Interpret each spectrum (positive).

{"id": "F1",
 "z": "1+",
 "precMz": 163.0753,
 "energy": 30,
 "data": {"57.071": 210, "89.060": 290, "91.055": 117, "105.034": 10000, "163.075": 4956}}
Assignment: Ion formula C10H11O2+; adduct and structure open. Possibly formed in the source. RT 2.6 min.

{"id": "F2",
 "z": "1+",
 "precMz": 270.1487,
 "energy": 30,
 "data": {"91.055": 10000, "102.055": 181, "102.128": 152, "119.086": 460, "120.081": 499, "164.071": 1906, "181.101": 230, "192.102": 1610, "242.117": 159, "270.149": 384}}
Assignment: C17H20NO2+; most likely C17H19NO2 as [M+H]+. No structure assigned. RT 2.6 min.

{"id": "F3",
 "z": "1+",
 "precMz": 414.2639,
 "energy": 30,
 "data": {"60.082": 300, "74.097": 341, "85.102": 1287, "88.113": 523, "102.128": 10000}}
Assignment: Precursor ion composition C25H36NO4+; no structure assigned. RT 2.7 min.

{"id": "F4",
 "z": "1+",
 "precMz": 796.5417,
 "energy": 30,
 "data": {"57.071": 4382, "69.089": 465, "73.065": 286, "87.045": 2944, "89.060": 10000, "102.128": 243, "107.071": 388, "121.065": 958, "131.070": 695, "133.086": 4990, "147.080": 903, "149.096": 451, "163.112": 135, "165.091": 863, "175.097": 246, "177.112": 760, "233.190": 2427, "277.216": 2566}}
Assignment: C40H78NO14+; most likely C40H74O14 as [M+NH4]+. No structure assigned. Likely class: Benzene and substituted derivatives. RT 2.7 min.
Possible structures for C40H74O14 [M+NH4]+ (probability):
- Triton X-100.13, CC(C)(C)CC(C)(C)c1ccc(OCCOCCOCCOCCOCCOCCOCCOCCOCCOCCOCCOCCOCCO)cc1 0.48
- CCCCCCCCc1ccc(OCCOCCOCCOCCOCCOCCOCCOCCOCCOCCOCCOCCOCCO)cc1 0.15
- not listed 0.37

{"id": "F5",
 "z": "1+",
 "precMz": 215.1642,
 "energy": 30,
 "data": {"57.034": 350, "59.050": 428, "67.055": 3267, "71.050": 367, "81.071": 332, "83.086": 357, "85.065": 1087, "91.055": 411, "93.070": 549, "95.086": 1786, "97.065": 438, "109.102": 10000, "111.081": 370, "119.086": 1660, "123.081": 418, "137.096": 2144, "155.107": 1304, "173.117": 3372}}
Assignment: C12H23O3+; most likely C12H22O3 as [M+H]+. No structure assigned. RT 2.7 min.
Possible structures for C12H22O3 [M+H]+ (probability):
- propyl 9-oxononanoate, CCCOC(=O)CCCCCCCC=O 0.08
- propyl 8-oxononanoate, CCCOC(=O)CCCCCCC(C)=O 0.05
- not listed 0.87

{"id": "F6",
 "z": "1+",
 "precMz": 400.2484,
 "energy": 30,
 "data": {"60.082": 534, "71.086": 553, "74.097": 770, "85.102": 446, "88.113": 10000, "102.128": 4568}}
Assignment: The ion is best explained as C24H34NO4+. RT 2.7 min.

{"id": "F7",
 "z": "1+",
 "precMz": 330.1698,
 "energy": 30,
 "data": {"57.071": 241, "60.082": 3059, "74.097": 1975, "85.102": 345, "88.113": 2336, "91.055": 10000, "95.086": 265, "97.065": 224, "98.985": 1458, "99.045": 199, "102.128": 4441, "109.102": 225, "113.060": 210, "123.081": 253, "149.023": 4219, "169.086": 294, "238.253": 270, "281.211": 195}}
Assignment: Ion formula C19H24NO4+; adduct and structure open. Likely class: Benzene and substituted derivatives. RT 2.7 min.

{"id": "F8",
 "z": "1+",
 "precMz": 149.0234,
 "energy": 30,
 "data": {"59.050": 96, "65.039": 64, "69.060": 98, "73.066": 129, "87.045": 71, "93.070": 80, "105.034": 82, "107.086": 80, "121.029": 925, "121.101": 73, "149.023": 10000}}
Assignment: Ion formula C8H5O3+; adduct and structure open. RT 2.7 min.

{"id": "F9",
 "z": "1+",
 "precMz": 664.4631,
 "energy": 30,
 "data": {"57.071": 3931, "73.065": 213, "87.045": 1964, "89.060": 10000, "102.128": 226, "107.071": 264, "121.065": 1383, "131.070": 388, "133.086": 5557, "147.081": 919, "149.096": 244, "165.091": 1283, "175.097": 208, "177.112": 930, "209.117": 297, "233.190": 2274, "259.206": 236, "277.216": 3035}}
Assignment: C34H66NO11+; most likely C34H62O11 as [M+NH4]+. No structure assigned. RT 2.7 min.
Possible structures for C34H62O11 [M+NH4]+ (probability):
- Oxtoxynol-10, CC(C)(C)CC(C)(C)c1ccc(OCCOCCOCCOCCOCCOCCOCCOCCOCCOCCO)cc1 0.48
- CCCCCCCCc1ccc(OCCOCCOCCOCCOCCOCCOCCOCCOCCOCCO)cc1 0.10
- not listed 0.42

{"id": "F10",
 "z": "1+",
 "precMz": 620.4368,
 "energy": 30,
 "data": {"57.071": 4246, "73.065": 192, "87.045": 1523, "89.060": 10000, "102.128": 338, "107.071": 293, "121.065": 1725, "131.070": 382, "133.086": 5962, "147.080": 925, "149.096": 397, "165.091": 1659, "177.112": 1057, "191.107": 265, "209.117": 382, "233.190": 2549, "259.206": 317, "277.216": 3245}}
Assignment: C32H62NO10+; most likely C32H58O10 as [M+NH4]+. No structure assigned. RT 2.8 min.
Possible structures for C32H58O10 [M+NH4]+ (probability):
- Igepal CA, CC(C)(C)CC(C)(C)c1ccc(OCCOCCOCCOCCOCCOCCOCCOCCOCCO)cc1 0.48
- CCCCCCCCc1ccc(OCCOCCOCCOCCOCCOCCOCCOCCOCCO)cc1 0.10
- not listed 0.42

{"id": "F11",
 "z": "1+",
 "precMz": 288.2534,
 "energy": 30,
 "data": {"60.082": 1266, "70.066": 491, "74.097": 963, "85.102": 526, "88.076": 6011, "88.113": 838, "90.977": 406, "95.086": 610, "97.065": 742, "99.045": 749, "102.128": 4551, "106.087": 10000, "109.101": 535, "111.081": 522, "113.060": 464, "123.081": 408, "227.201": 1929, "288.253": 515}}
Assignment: Ion formula C16H34NO3+; adduct and structure open. RT 2.8 min.

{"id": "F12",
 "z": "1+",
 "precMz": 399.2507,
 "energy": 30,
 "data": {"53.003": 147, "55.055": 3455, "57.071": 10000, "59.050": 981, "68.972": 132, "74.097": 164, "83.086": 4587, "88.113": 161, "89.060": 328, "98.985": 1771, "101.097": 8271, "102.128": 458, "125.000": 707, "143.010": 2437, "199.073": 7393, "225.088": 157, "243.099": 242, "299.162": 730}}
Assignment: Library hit: Tri(butoxyethyl)phosphate; C18H39O7P; [M+H]+; CCCCOCCOP(=O)(OCCOCCCC)OCCOCCCC. Belongs to Organic phosphoric acids and derivatives. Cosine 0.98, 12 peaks. RT 2.8 min.

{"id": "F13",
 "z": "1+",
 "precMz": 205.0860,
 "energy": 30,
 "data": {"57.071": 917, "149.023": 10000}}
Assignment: Ion formula C12H13O3+; adduct and structure open. RT 2.9 min.
Possible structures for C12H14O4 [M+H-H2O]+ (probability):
- Monobutyl phthalate, CCCCOC(=O)c1ccccc1C(=O)O 0.30
- not listed 0.70

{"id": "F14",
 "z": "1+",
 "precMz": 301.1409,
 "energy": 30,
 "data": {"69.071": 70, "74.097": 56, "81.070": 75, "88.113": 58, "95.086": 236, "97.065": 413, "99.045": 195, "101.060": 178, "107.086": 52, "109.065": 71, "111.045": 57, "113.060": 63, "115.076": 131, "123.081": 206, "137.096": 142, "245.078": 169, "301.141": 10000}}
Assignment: C16H22NaO4+; most likely C16H22O4 as [M+Na]+. No structure assigned. RT 2.9 min.
Possible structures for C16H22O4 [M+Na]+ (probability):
- Dibutyl phthalate, CCCCOC(=O)c1ccccc1C(=O)OCCCC 0.30
- Dibutyl terephthalate, CCCCOC(=O)c1ccc(C(=O)OCCCC)cc1 0.11
- Diisobutyl phthalate, CC(C)COC(=O)c1ccccc1C(=O)OCC(C)C 0.06
- not listed 0.53

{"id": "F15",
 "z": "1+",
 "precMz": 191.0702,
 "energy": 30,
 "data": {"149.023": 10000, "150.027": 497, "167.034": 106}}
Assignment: Ion formula C11H11O3+; adduct and structure open. RT 2.9 min.
Possible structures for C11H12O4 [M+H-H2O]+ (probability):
- 2-propoxycarbonylbenzoic acid, CCCOC(=O)c1ccccc1C(=O)O 0.40
- not listed 0.60

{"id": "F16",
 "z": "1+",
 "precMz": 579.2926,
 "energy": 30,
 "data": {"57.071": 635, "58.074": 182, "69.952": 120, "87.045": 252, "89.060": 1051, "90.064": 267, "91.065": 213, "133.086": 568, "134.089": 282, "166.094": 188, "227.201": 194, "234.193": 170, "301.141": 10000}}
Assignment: Ion formula C32H44NaO8+; adduct and structure open. RT 2.9 min.

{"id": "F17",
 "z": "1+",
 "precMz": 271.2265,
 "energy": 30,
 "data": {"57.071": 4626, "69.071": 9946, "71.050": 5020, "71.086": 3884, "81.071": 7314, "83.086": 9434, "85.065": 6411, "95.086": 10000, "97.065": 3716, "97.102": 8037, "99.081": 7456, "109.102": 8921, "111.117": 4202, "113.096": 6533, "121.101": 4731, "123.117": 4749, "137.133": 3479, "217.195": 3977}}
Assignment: Level 3: related to FA 14:1, with +C2H4O (+44.0262 Da). Likely C16H30O3, observed as [M+H]+. The scaffold is a hypothesis. RT 2.9 min.

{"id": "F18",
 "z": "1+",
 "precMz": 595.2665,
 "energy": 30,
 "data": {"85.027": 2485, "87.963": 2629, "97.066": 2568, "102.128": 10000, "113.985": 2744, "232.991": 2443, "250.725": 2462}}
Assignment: Unknown. RT 3.0 min.

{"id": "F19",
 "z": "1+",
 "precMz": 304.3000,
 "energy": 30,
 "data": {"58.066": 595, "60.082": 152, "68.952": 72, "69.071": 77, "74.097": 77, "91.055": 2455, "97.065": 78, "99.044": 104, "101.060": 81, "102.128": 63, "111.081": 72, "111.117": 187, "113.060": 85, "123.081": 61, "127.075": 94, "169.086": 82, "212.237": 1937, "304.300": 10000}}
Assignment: [M]+ of C21H38N: Benzododecinium, CCCCCCCCCCCC[N+](C)(C)Cc1ccccc1, or an isomer much like it. Likely class: Benzene and substituted derivatives. RT 3.0 min.
Possible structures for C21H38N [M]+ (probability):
- Benzododecinium, CCCCCCCCCCCC[N+](C)(C)Cc1ccccc1 0.47
- not listed 0.53

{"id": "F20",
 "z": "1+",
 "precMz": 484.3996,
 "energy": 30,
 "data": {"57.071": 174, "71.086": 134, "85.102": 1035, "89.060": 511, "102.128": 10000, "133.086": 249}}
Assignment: Formula C28H53NO5 ([M+H]+), rings plus double bonds: 3. No structure assigned. RT 3.1 min.

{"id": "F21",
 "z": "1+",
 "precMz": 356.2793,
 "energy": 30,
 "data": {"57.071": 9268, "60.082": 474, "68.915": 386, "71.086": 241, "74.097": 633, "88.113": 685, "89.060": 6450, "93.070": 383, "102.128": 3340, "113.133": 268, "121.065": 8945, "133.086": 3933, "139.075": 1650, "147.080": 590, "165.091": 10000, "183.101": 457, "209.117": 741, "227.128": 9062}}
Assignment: Ion formula C20H38NO4+; adduct and structure open. Likely class: Benzene and substituted derivatives. RT 3.1 min.

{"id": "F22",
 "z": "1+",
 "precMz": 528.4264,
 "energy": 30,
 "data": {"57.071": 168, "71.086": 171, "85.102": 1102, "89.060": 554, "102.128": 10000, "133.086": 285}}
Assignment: Formula only (level 4): ion C30H58NO6+; adduct uncertain. RT 3.1 min.

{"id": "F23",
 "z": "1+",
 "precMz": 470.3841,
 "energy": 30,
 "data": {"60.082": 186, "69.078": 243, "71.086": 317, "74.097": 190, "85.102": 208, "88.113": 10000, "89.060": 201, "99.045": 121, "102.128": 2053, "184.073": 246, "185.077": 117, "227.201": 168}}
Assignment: Formula C27H51NO5 ([M+H]+), rings plus double bonds: 3. No structure assigned. RT 3.1 min.

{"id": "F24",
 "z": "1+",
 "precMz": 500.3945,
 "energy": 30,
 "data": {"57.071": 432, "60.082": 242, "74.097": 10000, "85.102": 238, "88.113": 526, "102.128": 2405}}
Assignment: The ion is best explained as C28H54NO6+. RT 3.1 min.

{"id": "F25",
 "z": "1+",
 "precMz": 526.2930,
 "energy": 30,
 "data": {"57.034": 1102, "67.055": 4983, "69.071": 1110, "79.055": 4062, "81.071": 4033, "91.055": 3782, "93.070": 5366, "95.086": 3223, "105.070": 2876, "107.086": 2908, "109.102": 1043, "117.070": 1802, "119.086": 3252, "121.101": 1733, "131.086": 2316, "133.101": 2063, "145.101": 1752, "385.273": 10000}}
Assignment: Fragments are those of a lysophosphatidylethanolamine. Mass fits LPE 22:6, C27H44NO7P, as [M+H]+. RT 3.2 min.

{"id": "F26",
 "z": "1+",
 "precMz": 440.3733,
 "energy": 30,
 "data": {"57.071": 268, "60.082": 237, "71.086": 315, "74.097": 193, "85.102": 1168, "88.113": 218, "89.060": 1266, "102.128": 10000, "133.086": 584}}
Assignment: Tentative composition C26H50NO4+. RT 3.2 min.

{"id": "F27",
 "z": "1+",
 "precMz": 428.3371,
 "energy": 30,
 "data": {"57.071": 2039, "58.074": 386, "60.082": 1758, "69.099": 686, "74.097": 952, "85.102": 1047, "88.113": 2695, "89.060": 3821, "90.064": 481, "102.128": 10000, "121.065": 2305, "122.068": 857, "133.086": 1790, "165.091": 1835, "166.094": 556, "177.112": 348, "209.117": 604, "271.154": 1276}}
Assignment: Ion formula C24H46NO5+; adduct and structure open. Likely class: Benzene and substituted derivatives. RT 3.2 min.

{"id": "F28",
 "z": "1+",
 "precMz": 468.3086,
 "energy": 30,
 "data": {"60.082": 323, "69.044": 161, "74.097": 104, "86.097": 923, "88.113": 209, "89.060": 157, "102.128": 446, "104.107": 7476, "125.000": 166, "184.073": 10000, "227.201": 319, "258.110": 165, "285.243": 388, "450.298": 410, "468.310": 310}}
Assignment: Level 3: LPC 14:0 | C22H46NO7P | [M+H]+. The spectrum gives chain length, not branching or attachment site. RT 3.2 min.

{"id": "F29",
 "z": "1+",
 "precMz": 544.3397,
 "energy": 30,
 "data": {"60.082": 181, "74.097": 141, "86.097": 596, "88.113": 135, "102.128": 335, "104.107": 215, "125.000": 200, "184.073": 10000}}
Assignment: lysophosphatidylcholine; LPC 20:4; C28H50NO7P; [M+H]+. RT 3.2 min.

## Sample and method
Sample origin: Homo sapiens
MS platform: Thermo Q Exactive Orbitrap
Study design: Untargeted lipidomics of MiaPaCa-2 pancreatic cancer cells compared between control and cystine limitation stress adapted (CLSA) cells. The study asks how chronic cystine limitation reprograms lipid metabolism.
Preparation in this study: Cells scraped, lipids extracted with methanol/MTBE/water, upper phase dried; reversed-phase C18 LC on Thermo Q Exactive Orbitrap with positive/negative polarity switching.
Run details: extract: methanol/MTBE/water lipid extraction (upper MTBE phase); material: pancreatic cancer cells; strain: MiaPaCa-2; chromatography: Reversed phase; Cadenza CD-C18 HPLC column (3.0 μm) 2.0 mm i.d. x 150 mm length (Imtakt, CD025)
Dataset: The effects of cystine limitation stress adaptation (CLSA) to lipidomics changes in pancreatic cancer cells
